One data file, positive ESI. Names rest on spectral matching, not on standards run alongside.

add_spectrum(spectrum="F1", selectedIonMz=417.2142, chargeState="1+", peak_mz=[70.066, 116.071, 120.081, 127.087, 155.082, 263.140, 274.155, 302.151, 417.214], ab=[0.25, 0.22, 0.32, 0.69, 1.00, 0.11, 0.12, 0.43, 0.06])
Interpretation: Composition C21H29N4O5+; not identified further. Likely class: Polypeptides. Possibly formed in the source. Confidence 1.00. tR 7.4 min.
Fragment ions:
m/z 70.066 C4H8N+
m/z 116.071 C5H10NO2+
m/z 120.081 C8H10N+
m/z 127.087 C6H11N2O+
m/z 155.082 C7H11N2O2+
m/z 263.140 C14H19N2O3+
m/z 274.155 C15H20N3O2+
m/z 302.151 C16H20N3O3+
m/z 417.214 C21H29N4O5+ (precursor)

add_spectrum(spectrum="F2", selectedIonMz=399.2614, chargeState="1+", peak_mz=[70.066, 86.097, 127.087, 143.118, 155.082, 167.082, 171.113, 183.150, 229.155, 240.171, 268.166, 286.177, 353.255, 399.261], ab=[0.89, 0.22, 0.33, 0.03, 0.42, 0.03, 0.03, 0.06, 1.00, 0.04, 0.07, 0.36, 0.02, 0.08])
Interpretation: C19H35N4O5+; most likely C19H34N4O5 as [M+H]+. No structure assigned. Likely class: Polypeptides. Confidence 1.00. tR 7.5 min.
Structure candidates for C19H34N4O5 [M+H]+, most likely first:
CC(C)CC(N)C(=O)NCC(=O)N1CCCC1C(=O)NC(CC(C)C)C(=O)O (in silico): 0.04
CCC(C)C(NC(=O)C1CCCN1C(=O)CNC(=O)C(N)CC(C)C)C(=O)O (in silico): 0.03
CCC(C)C(N)C(=O)NCC(=O)N1CCCC1C(=O)NC(CC(C)C)C(=O)O (in silico): 0.03
none of these: 0.90
Fragment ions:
m/z 70.066 C4H8N+
m/z 86.097 C5H12N+
m/z 127.087 C6H11N2O+
m/z 155.082 C7H11N2O2+
m/z 183.150 C10H19N2O+
m/z 229.155 C11H21N2O3+
m/z 268.166 C13H22N3O3+
m/z 286.177 C13H24N3O4+
m/z 399.261 C19H35N4O5+ (precursor)

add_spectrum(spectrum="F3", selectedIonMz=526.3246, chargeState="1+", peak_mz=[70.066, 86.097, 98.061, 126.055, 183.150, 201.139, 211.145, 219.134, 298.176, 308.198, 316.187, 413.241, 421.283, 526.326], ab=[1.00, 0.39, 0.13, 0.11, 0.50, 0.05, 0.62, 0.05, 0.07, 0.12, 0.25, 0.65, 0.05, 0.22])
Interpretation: C25H44N5O7+; most likely C25H43N5O7 as [M+H]+. No structure assigned. Likely class: Polypeptides. Confidence 0.98. tR 7.5 min.
Structure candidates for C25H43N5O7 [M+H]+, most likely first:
CCC(C)C(N)C(=O)N1CCCC1C(=O)N1CCCC1C(=O)NC(C(=O)NC(C(=O)O)C(C)C)C(C)O (in silico): 0.07
CC(C)CC(N)C(=O)N1CCCC1C(=O)N1CCCC1C(=O)NC(C(=O)NC(C(=O)O)C(C)C)C(C)O (in silico): 0.05
none of these: 0.88
Fragment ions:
m/z 70.066 C4H8N+
m/z 86.097 C5H12N+
m/z 98.061 C5H8NO+
m/z 126.055 C6H8NO2+
m/z 183.150 C10H19N2O+
m/z 201.139 C13H17N2+
m/z 211.145 C11H19N2O2+
m/z 219.134 C9H19N2O4+
m/z 298.176 C14H24N3O4+
m/z 308.198 C16H26N3O3+
m/z 316.187 C14H26N3O5+
m/z 413.241 C19H33N4O6+
m/z 421.283 C22H37N4O4+
m/z 526.326 C25H44N5O7+ (precursor)

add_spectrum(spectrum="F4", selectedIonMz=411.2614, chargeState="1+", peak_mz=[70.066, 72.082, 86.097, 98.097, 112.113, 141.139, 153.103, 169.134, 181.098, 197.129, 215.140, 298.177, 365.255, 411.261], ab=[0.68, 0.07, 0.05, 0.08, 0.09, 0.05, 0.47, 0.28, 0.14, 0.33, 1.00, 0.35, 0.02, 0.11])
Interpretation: C20H35N4O5+; most likely C20H34N4O5 as [M+H]+. No structure assigned. Likely class: Polypeptides. Confidence 0.98. tR 7.5 min.
Fragment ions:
m/z 70.066 C4H8N+
m/z 72.082 C4H10N+
m/z 86.097 C5H12N+
m/z 98.097 C6H12N+
m/z 112.113 C7H14N+
m/z 141.139 C8H17N2+
m/z 153.103 C8H13N2O+
m/z 169.134 C9H17N2O+
m/z 181.098 C9H13N2O2+
m/z 197.129 C10H17N2O2+
m/z 215.140 C10H19N2O3+
m/z 298.177 C14H24N3O4+
m/z 411.261 C20H35N4O5+ (precursor)

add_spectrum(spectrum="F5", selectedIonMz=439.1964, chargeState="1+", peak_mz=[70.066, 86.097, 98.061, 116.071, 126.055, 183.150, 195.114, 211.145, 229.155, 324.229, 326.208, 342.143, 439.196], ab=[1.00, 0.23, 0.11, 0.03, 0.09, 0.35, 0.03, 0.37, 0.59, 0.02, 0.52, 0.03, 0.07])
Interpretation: C21H28N4NaO5+; most likely C21H28N4O5 as [M+Na]+. No structure assigned. Likely class: Polypeptides. Another ion of the same compound would help confirm this. Confidence 0.93. tR 7.5 min.
Fragment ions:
m/z 70.066 C4H8N+
m/z 86.097 C5H12N+
m/z 98.061 C5H8NO+
m/z 126.055 C6H8NO2+
m/z 183.150 C10H19N2O+
m/z 211.145 C11H19N2O2+
m/z 229.155 C11H21N2O3+
m/z 439.196 C21H28N4NaO5+ (precursor)

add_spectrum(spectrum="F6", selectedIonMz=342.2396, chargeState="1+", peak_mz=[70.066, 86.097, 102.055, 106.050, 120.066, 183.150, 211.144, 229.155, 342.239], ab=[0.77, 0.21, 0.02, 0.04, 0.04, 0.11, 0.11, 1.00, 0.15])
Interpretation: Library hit: diprotin A; C17H31N3O4; [M+H]+; CCC(C)C(N)C(=O)N1CCCC1C(=O)NC(C(=O)O)C(C)CC. A positional isomer or stereoisomer could give the same spectrum. Class: Organic acids and derivatives / Carboxylic acids and derivatives. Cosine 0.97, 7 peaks. tR 7.5 min.
Fragment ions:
m/z 70.066 C4H8N+
m/z 86.097 C5H12N+
m/z 183.150 C10H19N2O+
m/z 211.144 C11H19N2O2+
m/z 229.155 C11H21N2O3+
m/z 342.239 C17H32N3O4+ (precursor)

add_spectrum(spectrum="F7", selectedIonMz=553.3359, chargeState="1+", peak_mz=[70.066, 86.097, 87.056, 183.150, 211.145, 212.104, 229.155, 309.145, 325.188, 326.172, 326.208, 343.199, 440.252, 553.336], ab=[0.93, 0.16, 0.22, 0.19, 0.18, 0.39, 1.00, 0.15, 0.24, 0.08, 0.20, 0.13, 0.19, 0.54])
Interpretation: C26H45N6O7+; most likely C26H44N6O7 as [M+H]+. No structure assigned. Confidence 0.99. tR 7.5 min.
Fragment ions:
m/z 70.066 C4H8N+
m/z 86.097 C5H12N+
m/z 87.056 C3H7N2O+
m/z 183.150 C10H19N2O+
m/z 211.145 C11H19N2O2+
m/z 212.104 C9H14N3O3+
m/z 229.155 C11H21N2O3+
m/z 309.145 C13H19N5O4+•
m/z 325.188 C15H25N4O4+
m/z 326.172 C15H24N3O5+
m/z 326.208 C16H28N3O4+
m/z 343.199 C15H27N4O5+
m/z 440.252 C20H34N5O6+
m/z 553.336 C26H45N6O7+ (precursor)

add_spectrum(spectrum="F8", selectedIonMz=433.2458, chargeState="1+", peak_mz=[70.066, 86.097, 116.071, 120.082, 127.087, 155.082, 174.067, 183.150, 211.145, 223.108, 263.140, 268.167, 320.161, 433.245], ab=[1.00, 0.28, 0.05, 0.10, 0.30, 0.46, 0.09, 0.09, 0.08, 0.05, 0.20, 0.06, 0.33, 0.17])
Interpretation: C22H33N4O5+; most likely C22H32N4O5 as [M+H]+. No structure assigned. Likely class: Polypeptides. Confidence 0.98. tR 7.6 min.
Fragment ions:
m/z 70.066 C4H8N+
m/z 86.097 C5H12N+
m/z 116.071 C5H10NO2+
m/z 120.082 C8H10N+
m/z 127.087 C6H11N2O+
m/z 155.082 C7H11N2O2+
m/z 174.067 C9H8N3O+
m/z 183.150 C10H19N2O+
m/z 211.145 C11H19N2O2+
m/z 223.108 C11H15N2O3+
m/z 263.140 C14H19N2O3+
m/z 268.167 C13H22N3O3+
m/z 320.161 C16H22N3O4+
m/z 433.245 C22H33N4O5+ (precursor)

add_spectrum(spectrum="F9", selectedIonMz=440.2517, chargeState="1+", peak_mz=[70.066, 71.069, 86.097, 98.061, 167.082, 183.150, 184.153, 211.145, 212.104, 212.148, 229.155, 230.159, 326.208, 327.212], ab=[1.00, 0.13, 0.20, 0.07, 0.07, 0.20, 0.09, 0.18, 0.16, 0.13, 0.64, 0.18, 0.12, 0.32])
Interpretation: C20H34N5O6+; most likely C20H33N5O6 as [M+H]+. No structure assigned. Likely class: Polypeptides. Confidence 0.98. tR 7.6 min.
Fragment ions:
m/z 70.066 C4H8N+
m/z 86.097 C5H12N+
m/z 98.061 C5H8NO+
m/z 167.082 C8H11N2O2+
m/z 183.150 C10H19N2O+
m/z 211.145 C11H19N2O2+
m/z 212.104 C9H14N3O3+
m/z 229.155 C11H21N2O3+
m/z 326.208 C16H28N3O4+

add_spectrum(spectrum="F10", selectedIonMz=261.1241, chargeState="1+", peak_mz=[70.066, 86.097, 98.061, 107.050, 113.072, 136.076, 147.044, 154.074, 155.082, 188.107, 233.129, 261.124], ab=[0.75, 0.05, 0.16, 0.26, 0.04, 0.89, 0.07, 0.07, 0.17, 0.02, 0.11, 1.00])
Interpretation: Neutral formula C14H16N2O3 ([M+H]+); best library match cyclo(tyrosyl-prolyl), SMILES O=C1C(Cc2ccc(O)cc2)N=C(O)C2CCCN12. Class: Carboxylic acids and derivatives. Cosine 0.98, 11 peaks. tR 7.6 min.
Fragment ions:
m/z 70.066 C4H8N+ pyrrolinium (proline/pyrrolidine immonium)
m/z 98.061 C5H8NO+
m/z 107.050 C7H7O+ hydroxybenzyl
m/z 113.072 C5H9N2O+
m/z 136.076 C8H10NO+ tyrosine immonium
m/z 147.044 C9H7O2+
m/z 155.082 C7H11N2O2+ (piece *C1N=C(O)C2CCCN2C1=O)
m/z 188.107 C12H14NO+
m/z 233.129 C13H17N2O2+
m/z 261.124 C14H17N2O3+ (precursor)

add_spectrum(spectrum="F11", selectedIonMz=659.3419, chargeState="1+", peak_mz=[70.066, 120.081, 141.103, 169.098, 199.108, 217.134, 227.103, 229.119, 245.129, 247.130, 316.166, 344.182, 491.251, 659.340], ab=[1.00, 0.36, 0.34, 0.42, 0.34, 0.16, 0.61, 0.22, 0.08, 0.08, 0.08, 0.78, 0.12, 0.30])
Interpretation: C32H47N6O9+; most likely C32H46N6O9 as [M+H]+. No structure assigned. Likely class: Carboxylic acids and derivatives. Confidence 1.00. tR 7.7 min.
Structure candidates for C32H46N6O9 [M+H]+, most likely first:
CC(N)C(=O)N1CCCC1C(=O)NC(Cc1ccccc1)C(=O)N1CCCC1C(=O)NC(CCC(=O)O)C(=O)NC(C(=O)O)C(C)C (in silico): 0.24
none of these: 0.76
Fragment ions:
m/z 70.066 C4H8N+
m/z 120.081 C8H10N+
m/z 141.103 C7H13N2O+
m/z 169.098 C8H13N2O2+
m/z 199.108 C9H15N2O3+
m/z 217.134 C13H17N2O+
m/z 227.103 C10H15N2O4+
m/z 229.119 C10H17N2O4+
m/z 245.129 C14H17N2O2+
m/z 247.130 C10H19N2O5+
m/z 316.166 C17H22N3O3+
m/z 344.182 C15H26N3O6+
m/z 491.251 C24H35N4O7+
m/z 659.340 C32H47N6O9+ (precursor)

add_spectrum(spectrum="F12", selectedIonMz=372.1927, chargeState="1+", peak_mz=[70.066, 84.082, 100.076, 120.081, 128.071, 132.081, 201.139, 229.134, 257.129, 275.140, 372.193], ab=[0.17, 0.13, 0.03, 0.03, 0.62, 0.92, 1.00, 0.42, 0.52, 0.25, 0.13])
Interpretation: C20H26N3O4+; most likely C20H25N3O4 as [M+H]+. No structure assigned. Likely class: Carboxylic acids and derivatives. Confidence 0.96. tR 7.7 min.
Fragment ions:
m/z 70.066 C4H8N+
m/z 84.082 C5H10N+
m/z 128.071 C6H10NO2+
m/z 132.081 C9H10N+
m/z 201.139 C13H17N2+
m/z 229.134 C14H17N2O+
m/z 257.129 C15H17N2O2+
m/z 275.140 C15H19N2O3+
m/z 372.193 C20H26N3O4+ (precursor)

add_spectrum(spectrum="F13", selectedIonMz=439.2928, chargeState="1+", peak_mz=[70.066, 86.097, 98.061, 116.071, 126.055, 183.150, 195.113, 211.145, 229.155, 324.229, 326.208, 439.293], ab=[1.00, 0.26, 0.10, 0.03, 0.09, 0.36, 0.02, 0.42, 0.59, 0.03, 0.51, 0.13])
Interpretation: C22H39N4O5+; most likely C22H38N4O5 as [M+H]+. No structure assigned. Likely class: Polypeptides. Confidence 1.00. tR 7.7 min.
Structure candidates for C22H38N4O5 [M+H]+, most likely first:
CC(C)CC(N)C(=O)N1CCCC1C(=O)N1CCCC1C(=O)NC(CC(C)C)C(=O)O: 0.04
CCC(C)C(NC(=O)C1CCCN1C(=O)C1CCCN1C(=O)C(N)CC(C)C)C(=O)O (in silico): 0.04
CCC(C)C(N)C(=O)N1CCCC1C(=O)N1CCCC1C(=O)NC(C(=O)O)C(C)CC (in silico): 0.03
CCC(C)C(N)C(=O)N1CCCC1C(=O)N1CCCC1C(=O)NC(CC(C)C)C(=O)O (in silico): 0.03
none of these: 0.86
Fragment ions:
m/z 70.066 C4H8N+
m/z 86.097 C5H12N+
m/z 98.061 C5H8NO+
m/z 126.055 C6H8NO2+
m/z 183.150 C10H19N2O+
m/z 211.145 C11H19N2O2+
m/z 229.155 C11H21N2O3+
m/z 326.208 C16H28N3O4+
m/z 439.293 C22H39N4O5+ (precursor)

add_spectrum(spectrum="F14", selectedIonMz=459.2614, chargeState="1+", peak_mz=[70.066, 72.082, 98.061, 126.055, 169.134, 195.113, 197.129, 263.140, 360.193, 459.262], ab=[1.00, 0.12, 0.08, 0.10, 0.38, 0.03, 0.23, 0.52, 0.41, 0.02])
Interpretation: C24H35N4O5+; most likely C24H34N4O5 as [M+H]+. No structure assigned. Likely class: Polypeptides. Confidence 0.99. tR 7.7 min.
Structure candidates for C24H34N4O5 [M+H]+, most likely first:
CC(C)C(N)C(=O)N1CCCC1C(=O)N1CCCC1C(=O)NC(Cc1ccccc1)C(=O)O (in silico): 0.22
none of these: 0.78
Fragment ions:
m/z 70.066 C4H8N+
m/z 72.082 C4H10N+
m/z 98.061 C5H8NO+
m/z 126.055 C6H8NO2+
m/z 169.134 C9H17N2O+
m/z 197.129 C10H17N2O2+
m/z 263.140 C14H19N2O3+
m/z 360.193 C19H26N3O4+
m/z 459.262 C24H35N4O5+ (precursor)

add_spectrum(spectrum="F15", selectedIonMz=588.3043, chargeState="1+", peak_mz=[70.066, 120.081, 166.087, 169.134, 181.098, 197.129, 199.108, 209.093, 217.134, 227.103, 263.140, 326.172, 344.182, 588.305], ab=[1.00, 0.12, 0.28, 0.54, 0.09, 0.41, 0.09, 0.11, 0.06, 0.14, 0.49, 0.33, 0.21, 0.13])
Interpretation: C29H42N5O8+; most likely C29H41N5O8 as [M+H]+. No structure assigned. Confidence 0.97. tR 7.7 min.
Structure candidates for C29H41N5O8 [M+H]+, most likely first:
CC(C)C(NC(=O)C1CCCN1)C(=O)NC(CCC(=O)O)C(=O)N1CCCC1C(=O)NC(Cc1ccccc1)C(=O)O: 0.50
none of these: 0.50
Fragment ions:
m/z 70.066 C4H8N+
m/z 120.081 C8H10N+
m/z 166.087 C9H12NO2+
m/z 169.134 C9H17N2O+
m/z 181.098 C9H13N2O2+
m/z 197.129 C10H17N2O2+
m/z 199.108 C9H15N2O3+
m/z 209.093 C10H13N2O3+
m/z 217.134 C13H17N2O+
m/z 227.103 C10H15N2O4+
m/z 263.140 C14H19N2O3+
m/z 326.172 C15H24N3O5+
m/z 344.182 C15H26N3O6+
m/z 588.305 C29H42N5O8+ (precursor)

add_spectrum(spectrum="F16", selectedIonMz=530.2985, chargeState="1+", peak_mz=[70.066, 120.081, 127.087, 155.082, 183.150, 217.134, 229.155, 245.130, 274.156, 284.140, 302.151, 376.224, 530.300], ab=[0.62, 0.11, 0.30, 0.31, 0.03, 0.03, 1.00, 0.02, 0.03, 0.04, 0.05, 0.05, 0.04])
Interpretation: C27H40N5O6+; most likely C27H39N5O6 as [M+H]+. No structure assigned. Likely class: Polypeptides. Confidence 0.99. tR 7.8 min.
Structure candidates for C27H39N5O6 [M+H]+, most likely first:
CCC(C)C(NC(=O)C1CCCN1C(=O)C(Cc1ccccc1)NC(=O)C1CCCN1C(=O)CN)C(=O)O: 0.49
CC(C)CC(NC(=O)C1CCCN1C(=O)C(Cc1ccccc1)NC(=O)C1CCCN1C(=O)CN)C(=O)O: 0.21
none of these: 0.30
Fragment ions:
m/z 70.066 C4H8N+
m/z 120.081 C8H10N+
m/z 127.087 C6H11N2O+
m/z 155.082 C7H11N2O2+
m/z 229.155 C11H21N2O3+
m/z 302.151 C16H20N3O3+
m/z 376.224 C20H30N3O4+
m/z 530.300 C27H40N5O6+ (precursor)

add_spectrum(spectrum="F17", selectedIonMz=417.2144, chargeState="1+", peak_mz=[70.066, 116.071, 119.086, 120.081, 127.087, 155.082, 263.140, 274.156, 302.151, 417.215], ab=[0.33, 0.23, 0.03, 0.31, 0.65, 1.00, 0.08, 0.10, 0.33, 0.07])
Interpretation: C21H29N4O5+; most likely C21H28N4O5 as [M+H]+. No structure assigned. Likely class: Polypeptides. Confidence 1.00. tR 7.8 min.
Structure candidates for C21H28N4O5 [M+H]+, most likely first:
NCC(=O)N1CCCC1C(=O)NC(Cc1ccccc1)C(=O)N1CCCC1C(=O)O (in silico): 0.21
none of these: 0.79
Fragment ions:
m/z 70.066 C4H8N+
m/z 116.071 C5H10NO2+
m/z 120.081 C8H10N+
m/z 127.087 C6H11N2O+
m/z 155.082 C7H11N2O2+
m/z 263.140 C14H19N2O3+
m/z 274.156 C15H20N3O2+
m/z 302.151 C16H20N3O3+
m/z 417.215 C21H29N4O5+ (precursor)

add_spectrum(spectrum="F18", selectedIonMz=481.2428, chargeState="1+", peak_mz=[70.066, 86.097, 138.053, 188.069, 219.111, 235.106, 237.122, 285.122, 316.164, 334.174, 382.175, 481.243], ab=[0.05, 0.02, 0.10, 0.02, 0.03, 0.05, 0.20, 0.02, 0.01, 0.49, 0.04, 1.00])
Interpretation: C24H34N4NaO5+; most likely C24H34N4O5 as [M+Na]+. No structure assigned. Likely class: Polypeptides. Confidence 0.99. tR 7.8 min.
Structure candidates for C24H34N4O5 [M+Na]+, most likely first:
CC(C)C(N)C(=O)N1CCCC1C(=O)N1CCCC1C(=O)NC(Cc1ccccc1)C(=O)O (in silico): 0.22
none of these: 0.78
Fragment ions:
m/z 70.066 C4H8N+
m/z 138.053 C5H9NNaO2+
m/z 188.069 C9H11NNaO2+
m/z 235.106 C10H16N2NaO3+
m/z 237.122 C10H18N2NaO3+
m/z 334.174 C15H25N3NaO4+
m/z 382.175 C19H25N3NaO4+
m/z 481.243 C24H34N4NaO5+ (precursor)

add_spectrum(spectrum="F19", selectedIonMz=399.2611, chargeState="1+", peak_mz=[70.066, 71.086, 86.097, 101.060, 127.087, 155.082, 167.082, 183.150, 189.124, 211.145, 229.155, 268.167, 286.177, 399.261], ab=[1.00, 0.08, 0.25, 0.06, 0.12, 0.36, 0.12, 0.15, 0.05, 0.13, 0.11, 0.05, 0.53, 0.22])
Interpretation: C19H35N4O5+; most likely C19H34N4O5 as [M+H]+. No structure assigned. Likely class: Polypeptides. Confidence 0.98. tR 7.8 min.
Fragment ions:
m/z 70.066 C4H8N+
m/z 71.086 C5H11+
m/z 86.097 C5H12N+
m/z 101.060 C5H9O2+
m/z 127.087 C6H11N2O+
m/z 155.082 C7H11N2O2+
m/z 167.082 C8H11N2O2+
m/z 183.150 C10H19N2O+
m/z 189.124 C8H17N2O3+
m/z 211.145 C11H19N2O2+
m/z 229.155 C11H21N2O3+
m/z 268.167 C13H22N3O3+
m/z 286.177 C13H24N3O4+
m/z 399.261 C19H35N4O5+ (precursor)

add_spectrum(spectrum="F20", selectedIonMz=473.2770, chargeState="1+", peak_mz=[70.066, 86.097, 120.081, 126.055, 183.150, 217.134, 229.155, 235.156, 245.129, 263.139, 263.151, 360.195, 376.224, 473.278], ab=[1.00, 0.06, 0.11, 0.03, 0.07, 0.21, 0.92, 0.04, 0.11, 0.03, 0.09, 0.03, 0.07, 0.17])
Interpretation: C25H37N4O5+; most likely C25H36N4O5 as [M+H]+. No structure assigned. Likely class: Polypeptides. Confidence 0.94. tR 7.8 min.
Structure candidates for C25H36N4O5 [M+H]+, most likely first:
CCC(C)C(NC(=O)C1CCCN1C(=O)C(Cc1ccccc1)NC(=O)C1CCCN1)C(=O)O (in silico): 0.16
CC(C)CC(NC(=O)C1CCCN1C(=O)C(Cc1ccccc1)NC(=O)C1CCCN1)C(=O)O (in silico): 0.05
none of these: 0.79
Fragment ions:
m/z 70.066 C4H8N+
m/z 86.097 C5H12N+
m/z 120.081 C8H10N+
m/z 183.150 C10H19N2O+
m/z 217.134 C13H17N2O+
m/z 229.155 C11H21N2O3+
m/z 235.156 C12H19N4O+
m/z 245.129 C14H17N2O2+
m/z 263.151 C13H19N4O2+
m/z 376.224 C20H30N3O4+
m/z 473.278 C25H37N4O5+ (precursor)

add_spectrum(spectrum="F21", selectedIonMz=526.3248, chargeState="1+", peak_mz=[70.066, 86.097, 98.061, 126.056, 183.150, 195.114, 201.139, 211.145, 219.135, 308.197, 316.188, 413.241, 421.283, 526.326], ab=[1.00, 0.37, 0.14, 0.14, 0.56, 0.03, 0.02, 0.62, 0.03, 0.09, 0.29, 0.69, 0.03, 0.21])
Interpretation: C25H44N5O7+; most likely C25H43N5O7 as [M+H]+. No structure assigned. Likely class: Polypeptides. Confidence 0.99. tR 7.8 min.
Structure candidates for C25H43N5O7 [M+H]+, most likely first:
CCC(C)C(N)C(=O)N1CCCC1C(=O)N1CCCC1C(=O)NC(C(=O)NC(C(=O)O)C(C)C)C(C)O (in silico): 0.07
CC(C)CC(N)C(=O)N1CCCC1C(=O)N1CCCC1C(=O)NC(C(=O)NC(C(=O)O)C(C)C)C(C)O (in silico): 0.05
none of these: 0.88
Fragment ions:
m/z 70.066 C4H8N+
m/z 86.097 C5H12N+
m/z 98.061 C5H8NO+
m/z 126.056 C6H8NO2+
m/z 183.150 C10H19N2O+
m/z 211.145 C11H19N2O2+
m/z 308.197 C16H26N3O3+
m/z 316.188 C14H26N3O5+
m/z 413.241 C19H33N4O6+
m/z 526.326 C25H44N5O7+ (precursor)

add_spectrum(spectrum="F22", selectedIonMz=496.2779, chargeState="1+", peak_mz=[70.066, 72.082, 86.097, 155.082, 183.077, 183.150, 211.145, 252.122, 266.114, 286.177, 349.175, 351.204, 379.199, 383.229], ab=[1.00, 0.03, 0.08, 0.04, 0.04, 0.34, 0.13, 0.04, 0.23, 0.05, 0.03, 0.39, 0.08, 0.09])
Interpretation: C23H38N5O7+; most likely C23H37N5O7 as [M+H]+. No structure assigned. Likely class: Polypeptides. Confidence 0.93. tR 7.8 min.
Structure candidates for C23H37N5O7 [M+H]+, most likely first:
CCC(C)C(NC(=O)C1CCCN1C(=O)CNC(=O)C1CCC(=O)N1)C(=O)NC(C(=O)O)C(C)C (in silico): 0.08
CC(C)CC(NC(=O)C1CCCN1C(=O)CNC(=O)C1CCC(=O)N1)C(=O)NC(C(=O)O)C(C)C (in silico): 0.06
none of these: 0.86
Fragment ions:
m/z 70.066 C4H8N+
m/z 86.097 C5H12N+
m/z 183.150 C10H19N2O+
m/z 211.145 C11H19N2O2+
m/z 266.114 C12H16N3O4+
m/z 286.177 C13H24N3O4+
m/z 351.204 C17H27N4O4+
m/z 379.199 C18H27N4O5+
m/z 383.229 C18H31N4O5+

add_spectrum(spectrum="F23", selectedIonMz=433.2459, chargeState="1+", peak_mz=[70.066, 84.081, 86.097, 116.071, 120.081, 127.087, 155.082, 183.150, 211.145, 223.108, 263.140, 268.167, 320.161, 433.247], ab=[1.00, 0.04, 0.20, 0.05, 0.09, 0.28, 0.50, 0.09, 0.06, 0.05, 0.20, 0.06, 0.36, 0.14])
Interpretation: C22H33N4O5+; most likely C22H32N4O5 as [M+H]+. No structure assigned. Confidence 0.99. tR 7.9 min.
Fragment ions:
m/z 70.066 C4H8N+
m/z 86.097 C5H12N+
m/z 116.071 C5H10NO2+
m/z 120.081 C8H10N+
m/z 127.087 C6H11N2O+
m/z 155.082 C7H11N2O2+
m/z 183.150 C10H19N2O+
m/z 211.145 C11H19N2O2+
m/z 223.108 C11H15N2O3+
m/z 263.140 C14H19N2O3+
m/z 268.167 C13H22N3O3+
m/z 320.161 C16H22N3O4+
m/z 433.247 C22H33N4O5+ (precursor)

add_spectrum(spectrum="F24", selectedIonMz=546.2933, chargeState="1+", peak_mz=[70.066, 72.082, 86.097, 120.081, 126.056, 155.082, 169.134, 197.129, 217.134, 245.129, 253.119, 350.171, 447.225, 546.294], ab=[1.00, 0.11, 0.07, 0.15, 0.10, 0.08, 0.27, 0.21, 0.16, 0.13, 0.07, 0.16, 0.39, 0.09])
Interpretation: C27H40N5O7+; most likely C27H39N5O7 as [M+H]+. No structure assigned. Likely class: Polypeptides. Confidence 0.99. tR 8.0 min.
Structure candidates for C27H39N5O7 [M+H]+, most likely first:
CC(C)C(N)C(=O)N1CCCC1C(=O)N1CCCC1C(=O)NC(Cc1ccccc1)C(=O)NC(CO)C(=O)O (in silico): 0.21
none of these: 0.79
Fragment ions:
m/z 70.066 C4H8N+
m/z 72.082 C4H10N+
m/z 86.097 C5H12N+
m/z 120.081 C8H10N+
m/z 126.056 C6H8NO2+
m/z 155.082 C7H11N2O2+
m/z 169.134 C9H17N2O+
m/z 197.129 C10H17N2O2+
m/z 217.134 C13H17N2O+
m/z 245.129 C14H17N2O2+
m/z 253.119 C12H17N2O4+
m/z 350.171 C17H24N3O5+
m/z 447.225 C22H31N4O6+
m/z 546.294 C27H40N5O7+ (precursor)

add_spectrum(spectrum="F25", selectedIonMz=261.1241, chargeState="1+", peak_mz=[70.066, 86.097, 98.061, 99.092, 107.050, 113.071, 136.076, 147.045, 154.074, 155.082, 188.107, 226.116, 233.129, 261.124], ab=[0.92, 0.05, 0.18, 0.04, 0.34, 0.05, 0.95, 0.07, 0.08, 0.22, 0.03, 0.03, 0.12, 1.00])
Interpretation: Putatively cyclo(tyrosyl-prolyl) (C14H16N2O3, [M+H]+): O=C1C(Cc2ccc(O)cc2)N=C(O)C2CCCN12. (Carboxylic acids and derivatives). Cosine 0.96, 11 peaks. tR 8.0 min.
Fragment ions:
m/z 70.066 C4H8N+ pyrrolinium (proline/pyrrolidine immonium)
m/z 98.061 C5H8NO+
m/z 107.050 C7H7O+ hydroxybenzyl
m/z 113.071 C5H9N2O+
m/z 136.076 C8H10NO+ tyrosine immonium
m/z 147.045 C9H7O2+
m/z 155.082 C7H11N2O2+ (piece *C1N=C(O)C2CCCN2C1=O)
m/z 188.107 C12H14NO+
m/z 233.129 C13H17N2O2+
m/z 261.124 C14H17N2O3+ (precursor)

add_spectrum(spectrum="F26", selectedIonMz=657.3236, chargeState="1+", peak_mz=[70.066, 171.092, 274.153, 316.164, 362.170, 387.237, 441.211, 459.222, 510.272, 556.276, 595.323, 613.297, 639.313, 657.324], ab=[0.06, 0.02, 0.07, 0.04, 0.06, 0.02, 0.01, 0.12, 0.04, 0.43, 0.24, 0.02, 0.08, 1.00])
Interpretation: C30H46N6NaO9+; most likely C30H46N6O9 as [M+Na]+. No structure assigned. Likely class: Polypeptides. Confidence 0.98. tR 8.0 min.
Structure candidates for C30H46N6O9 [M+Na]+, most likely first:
CC(C)CC(NC(=O)C1CCCN1C(=O)C1CCC(=O)N1)C(=O)N1CCCC1C(=O)N1CCCC1C(=O)NC(C(=O)O)C(C)O (in silico): 0.13
CCC(C)C(NC(=O)C1CCCN1C(=O)C1CCC(=O)N1)C(=O)N1CCCC1C(=O)N1CCCC1C(=O)NC(C(=O)O)C(C)O (in silico): 0.07
none of these: 0.80
Fragment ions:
m/z 70.066 C4H8N+
m/z 274.153 C13H21N3NaO2+
m/z 362.170 C16H25N3NaO5+
m/z 556.276 C26H39N5NaO7+
m/z 595.323 C29H44N6NaO6+
m/z 613.297 C28H42N6NaO8+
m/z 639.313 C30H44N6NaO8+
m/z 657.324 C30H46N6NaO9+ (precursor)

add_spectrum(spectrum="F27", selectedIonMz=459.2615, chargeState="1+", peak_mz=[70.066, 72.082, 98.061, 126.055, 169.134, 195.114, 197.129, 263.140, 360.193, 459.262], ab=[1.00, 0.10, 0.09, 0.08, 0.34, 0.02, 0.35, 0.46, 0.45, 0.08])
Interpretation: C24H35N4O5+; most likely C24H34N4O5 as [M+H]+. No structure assigned. Confidence 0.99. tR 8.0 min.
Structure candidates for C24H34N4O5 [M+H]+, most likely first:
CC(C)C(N)C(=O)N1CCCC1C(=O)N1CCCC1C(=O)NC(Cc1ccccc1)C(=O)O (in silico): 0.22
none of these: 0.78
Fragment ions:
m/z 70.066 C4H8N+
m/z 72.082 C4H10N+
m/z 98.061 C5H8NO+
m/z 126.055 C6H8NO2+
m/z 169.134 C9H17N2O+
m/z 197.129 C10H17N2O2+
m/z 263.140 C14H19N2O3+
m/z 360.193 C19H26N3O4+
m/z 459.262 C24H35N4O5+ (precursor)

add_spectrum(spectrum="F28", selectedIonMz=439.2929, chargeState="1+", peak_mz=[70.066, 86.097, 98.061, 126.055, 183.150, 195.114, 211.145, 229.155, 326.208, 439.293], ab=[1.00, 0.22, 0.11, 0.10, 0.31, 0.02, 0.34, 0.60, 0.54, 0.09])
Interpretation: C22H39N4O5+; most likely C22H38N4O5 as [M+H]+. No structure assigned. Likely class: Polypeptides. Confidence 1.00. tR 8.0 min.
Structure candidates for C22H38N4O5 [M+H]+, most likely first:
CC(C)CC(N)C(=O)N1CCCC1C(=O)N1CCCC1C(=O)NC(CC(C)C)C(=O)O: 0.04
CCC(C)C(NC(=O)C1CCCN1C(=O)C1CCCN1C(=O)C(N)CC(C)C)C(=O)O (in silico): 0.04
CCC(C)C(N)C(=O)N1CCCC1C(=O)N1CCCC1C(=O)NC(C(=O)O)C(C)CC (in silico): 0.03
CCC(C)C(N)C(=O)N1CCCC1C(=O)N1CCCC1C(=O)NC(CC(C)C)C(=O)O (in silico): 0.03
none of these: 0.86
Fragment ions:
m/z 70.066 C4H8N+
m/z 86.097 C5H12N+
m/z 98.061 C5H8NO+
m/z 126.055 C6H8NO2+
m/z 183.150 C10H19N2O+
m/z 211.145 C11H19N2O2+
m/z 229.155 C11H21N2O3+
m/z 326.208 C16H28N3O4+
m/z 439.293 C22H39N4O5+ (precursor)

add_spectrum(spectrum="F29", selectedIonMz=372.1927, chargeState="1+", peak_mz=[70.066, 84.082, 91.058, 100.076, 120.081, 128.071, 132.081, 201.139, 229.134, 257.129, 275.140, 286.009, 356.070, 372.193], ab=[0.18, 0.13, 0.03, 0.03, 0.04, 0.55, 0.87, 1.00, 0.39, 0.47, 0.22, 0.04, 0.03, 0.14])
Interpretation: C20H26N3O4+; most likely C20H25N3O4 as [M+H]+. No structure assigned. Likely class: Carboxylic acids and derivatives. Confidence 0.96. tR 8.0 min.
Fragment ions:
m/z 70.066 C4H8N+
m/z 84.082 C5H10N+
m/z 128.071 C6H10NO2+
m/z 132.081 C9H10N+
m/z 201.139 C13H17N2+
m/z 229.134 C14H17N2O+
m/z 257.129 C15H17N2O2+
m/z 275.140 C15H19N2O3+
m/z 372.193 C20H26N3O4+ (precursor)

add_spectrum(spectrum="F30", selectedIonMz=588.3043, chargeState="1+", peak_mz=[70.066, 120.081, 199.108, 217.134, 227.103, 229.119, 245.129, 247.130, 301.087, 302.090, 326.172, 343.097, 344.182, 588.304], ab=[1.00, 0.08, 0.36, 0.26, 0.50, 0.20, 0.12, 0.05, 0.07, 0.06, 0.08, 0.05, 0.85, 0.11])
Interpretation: C29H42N5O8+; most likely C29H41N5O8 as [M+H]+. No structure assigned. Confidence 0.93. tR 8.1 min.
Structure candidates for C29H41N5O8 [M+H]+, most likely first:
CC(C)C(NC(=O)C(CCC(=O)O)NC(=O)C1CCCN1C(=O)C(Cc1ccccc1)NC(=O)C1CCCN1)C(=O)O (in silico): 0.17
CC(C)C(NC(=O)C(CCC(=O)O)NC(=O)C1CCCN1C(=O)C1CCCN1C(=O)C(N)Cc1ccccc1)C(=O)O (in silico): 0.05
none of these: 0.78
Fragment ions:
m/z 70.066 C4H8N+
m/z 120.081 C8H10N+
m/z 199.108 C9H15N2O3+
m/z 217.134 C13H17N2O+
m/z 227.103 C10H15N2O4+
m/z 229.119 C10H17N2O4+
m/z 245.129 C14H17N2O2+
m/z 247.130 C10H19N2O5+
m/z 301.087 C20H13O3+
m/z 302.090 C13H12N5O4+
m/z 326.172 C15H24N3O5+
m/z 344.182 C15H26N3O6+
m/z 588.304 C29H42N5O8+ (precursor)

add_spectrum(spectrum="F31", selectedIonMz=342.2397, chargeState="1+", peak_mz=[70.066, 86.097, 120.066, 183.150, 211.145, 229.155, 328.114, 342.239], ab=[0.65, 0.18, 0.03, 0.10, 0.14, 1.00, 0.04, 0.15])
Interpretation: Neutral formula C17H31N3O4 ([M+H]+); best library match diprotin A, SMILES CCC(C)C(N)C(=O)N1CCCC1C(=O)NC(C(=O)O)C(C)CC. Isomers are not excluded. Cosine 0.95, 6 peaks. tR 8.1 min.
Fragment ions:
m/z 70.066 C4H8N+
m/z 86.097 C5H12N+
m/z 183.150 C10H19N2O+
m/z 211.145 C11H19N2O2+
m/z 229.155 C11H21N2O3+
m/z 342.239 C17H32N3O4+ (precursor)

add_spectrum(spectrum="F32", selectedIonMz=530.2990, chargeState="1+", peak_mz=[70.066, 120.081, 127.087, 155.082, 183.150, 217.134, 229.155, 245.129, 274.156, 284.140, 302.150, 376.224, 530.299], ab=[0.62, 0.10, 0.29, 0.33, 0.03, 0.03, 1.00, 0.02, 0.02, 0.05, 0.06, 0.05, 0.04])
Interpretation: C27H40N5O6+; most likely C27H39N5O6 as [M+H]+. No structure assigned. Likely class: Polypeptides. Confidence 1.00. tR 8.1 min.
Structure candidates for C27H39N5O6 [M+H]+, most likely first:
CCC(C)C(NC(=O)C1CCCN1C(=O)C(Cc1ccccc1)NC(=O)C1CCCN1C(=O)CN)C(=O)O: 0.49
CC(C)CC(NC(=O)C1CCCN1C(=O)C(Cc1ccccc1)NC(=O)C1CCCN1C(=O)CN)C(=O)O: 0.21
none of these: 0.30
Fragment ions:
m/z 70.066 C4H8N+
m/z 120.081 C8H10N+
m/z 127.087 C6H11N2O+
m/z 155.082 C7H11N2O2+
m/z 229.155 C11H21N2O3+
m/z 284.140 C16H18N3O2+
m/z 302.150 C16H20N3O3+
m/z 376.224 C20H30N3O4+
m/z 530.299 C27H40N5O6+ (precursor)

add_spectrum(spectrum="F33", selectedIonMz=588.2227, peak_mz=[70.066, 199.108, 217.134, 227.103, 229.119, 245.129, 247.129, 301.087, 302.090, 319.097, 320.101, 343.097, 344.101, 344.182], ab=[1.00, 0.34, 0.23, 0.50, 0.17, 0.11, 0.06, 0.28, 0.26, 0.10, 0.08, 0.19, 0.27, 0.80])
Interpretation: No annotation. tR 8.1 min.

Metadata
Sample origin: Bacillus amyloliquefaciens
Instrument: Q Exactive
Preparation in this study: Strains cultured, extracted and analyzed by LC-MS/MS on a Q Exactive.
This injection: strain: GZYCT-4
Data set: Tiny Earth JGI strains Batch 1
